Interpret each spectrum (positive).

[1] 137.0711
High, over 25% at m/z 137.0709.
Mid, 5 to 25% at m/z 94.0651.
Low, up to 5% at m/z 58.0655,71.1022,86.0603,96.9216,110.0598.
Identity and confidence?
Composition C7H9N2O+; not identified further. Estimated probability 0.96. Eluted at 15 s.
Fragment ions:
- 137.0709 C7H9N2O+ (precursor)
- 110.0598 C6H8NO+ (HCN lost)
- 94.0651 C6H8N+ (HNCO lost)

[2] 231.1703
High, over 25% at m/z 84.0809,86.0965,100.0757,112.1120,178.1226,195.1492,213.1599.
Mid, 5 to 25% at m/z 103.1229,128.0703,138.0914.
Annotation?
C11H23N2O3+; most likely C11H22N2O3 as [M+H]+. No structure assigned. Estimated probability 0.95. Eluted at 22 s.
Fragment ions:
- 213.1599 C11H21N2O2+ (H2O lost)
- 195.1492 C11H19N2O+ (2 H2O lost)
- 178.1226 C11H16NO+ (2 H2O + NH3 lost)
- 138.0914 C8H12NO+ (C3H11NO2 lost)
- 128.0703 C6H10NO2+ (C5H13NO lost)
- 112.1120 C7H14N+ (C4H9NO3 lost)
- 103.1229 C5H15N2+ (C6H8O3 lost)
- 100.0757 C5H10NO+ (C6H13NO2 lost)
- 86.0965 C5H12N+ (C6H11NO3 lost)
- 84.0809 C5H10N+ (C6H13NO3 lost)

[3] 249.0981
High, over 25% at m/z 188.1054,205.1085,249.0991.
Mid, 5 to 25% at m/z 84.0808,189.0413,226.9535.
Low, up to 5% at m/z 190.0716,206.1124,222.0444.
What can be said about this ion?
Formula C11H12N4O3 ([M+H]+), rings plus double bonds: 8. No structure assigned. Eluted at 27 s.
Fragment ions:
- 249.0991 C11H13N4O3+ (precursor)
- 205.1085 C10H13N4O+ (CO2 lost)
- 189.0413 C8H5N4O2+ (C3H8O lost)
- 188.1054 C10H12N4+•
- 84.0808 C5H10N+ (C6H3N3O3 lost)

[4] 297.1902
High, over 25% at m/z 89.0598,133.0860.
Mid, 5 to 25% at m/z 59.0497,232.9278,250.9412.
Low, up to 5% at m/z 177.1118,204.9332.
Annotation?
C13H29O7+; most likely C13H28O7 as [M+H]+. No structure assigned. Class: Organooxygen compounds. Estimated probability 0.99. Eluted at 134 s.
Fragment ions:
- 177.1118 C8H17O4+ (C5H12O3 lost)
- 133.0860 C6H13O3+ (C7H16O4 lost)
- 89.0598 C4H9O2+
- 59.0497 C3H7O+
Structure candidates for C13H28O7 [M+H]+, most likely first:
- OCCCOCCOCCOCCOCCOCCO: 0.14
- hexaethylene glycol monomethyl ether, COCCOCCOCCOCCOCCOCCO: 0.12
- CC(CO)OCCOCCOCCOCCOCCO (in silico): 0.08
- CC(O)COCCOCCOCCOCCOCCO: 0.07
- not listed: 0.59

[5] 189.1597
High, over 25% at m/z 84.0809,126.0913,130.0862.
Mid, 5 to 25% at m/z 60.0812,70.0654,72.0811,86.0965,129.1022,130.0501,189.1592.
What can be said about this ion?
Composition C9H21N2O2+; not identified further. Class: Carboxylic acids and derivatives. Estimated probability 1.00. Eluted at 18 s.
Fragment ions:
- 189.1592 C9H21N2O2+ (precursor)
- 130.0862 C6H12NO2+ (C3H9N lost)
- 129.1022 C6H13N2O+ (C3H8O lost)
- 126.0913 C7H12NO+ (C2H9NO lost)
- 86.0965 C5H12N+ (C4H9NO2 lost)
- 84.0809 C5H10N+ (C4H11NO2 lost)
- 72.0811 C4H10N+ (C5H11NO2 lost)
- 70.0654 C4H8N+ (C5H13NO2 lost)
- 60.0812 C3H10N+ (C6H11NO2 lost)

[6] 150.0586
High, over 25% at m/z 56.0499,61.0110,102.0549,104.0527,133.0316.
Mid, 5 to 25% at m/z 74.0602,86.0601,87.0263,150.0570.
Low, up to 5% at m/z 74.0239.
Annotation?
Level 2: Methionine | C5H11NO2S | [M+H]+ | CSCCC(N)C(=O)O. Compound class: Organic acids and derivatives > Carboxylic acids and derivatives. Eluted at 20 s.
Fragment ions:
- 150.0570 C5H12NO2S+ (precursor)
- 133.0316 C5H9O2S+ (NH3 lost)
- 104.0527 C4H10NS+ (CH2O2 lost)
- 102.0549 C4H8NO2+ (CH4S lost)
- 87.0263 C4H7S+ (CH5NO2 lost)
- 74.0602 C3H8NO+ (C2H4OS lost)
- 74.0239 C2H4NO2+ (C3H8S lost)
- 61.0110 C2H5S+ (C3H7NO2 lost)
- 56.0499 C3H6N+ (C2H6O2S lost)

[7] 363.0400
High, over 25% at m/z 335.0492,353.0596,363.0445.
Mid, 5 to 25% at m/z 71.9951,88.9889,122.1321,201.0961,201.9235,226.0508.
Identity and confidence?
No confident match or formula. Eluted at 136 s.

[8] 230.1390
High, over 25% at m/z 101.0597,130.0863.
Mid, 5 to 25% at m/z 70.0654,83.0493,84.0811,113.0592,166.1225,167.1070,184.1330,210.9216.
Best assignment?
C11H20NO4+; most likely C11H19NO4 as [M+H]+. No structure assigned. Class: Carboxylic acids and derivatives. Estimated probability 0.81. Eluted at 152 s.
Fragment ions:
- 184.1330 C10H18NO2+ (CH2O2 lost)
- 167.1070 C10H15O2+ (CH5NO2 lost)
- 166.1225 C10H16NO+ (CH2O2 + H2O lost)
- 130.0863 C6H12NO2+ (C5H8O2 lost)
- 113.0592 C6H9O2+ (C5H11NO2 lost)
- 101.0597 C5H9O2+ (C6H11NO2 lost)
- 84.0811 C5H10N+ (C6H10O4 lost)
- 83.0493 C5H7O+ (C6H13NO3 lost)
- 70.0654 C4H8N+ (C7H12O4 lost)

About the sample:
Sample origin: Homo sapiens
MS platform: Q Exactive
Study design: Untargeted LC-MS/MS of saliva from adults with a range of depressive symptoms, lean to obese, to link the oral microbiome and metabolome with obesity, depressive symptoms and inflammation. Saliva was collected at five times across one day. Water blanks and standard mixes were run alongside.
Run details: time: waking; extract: 80% methanol; material: saliva
Title: SEED - Saliva Dataset
Accession: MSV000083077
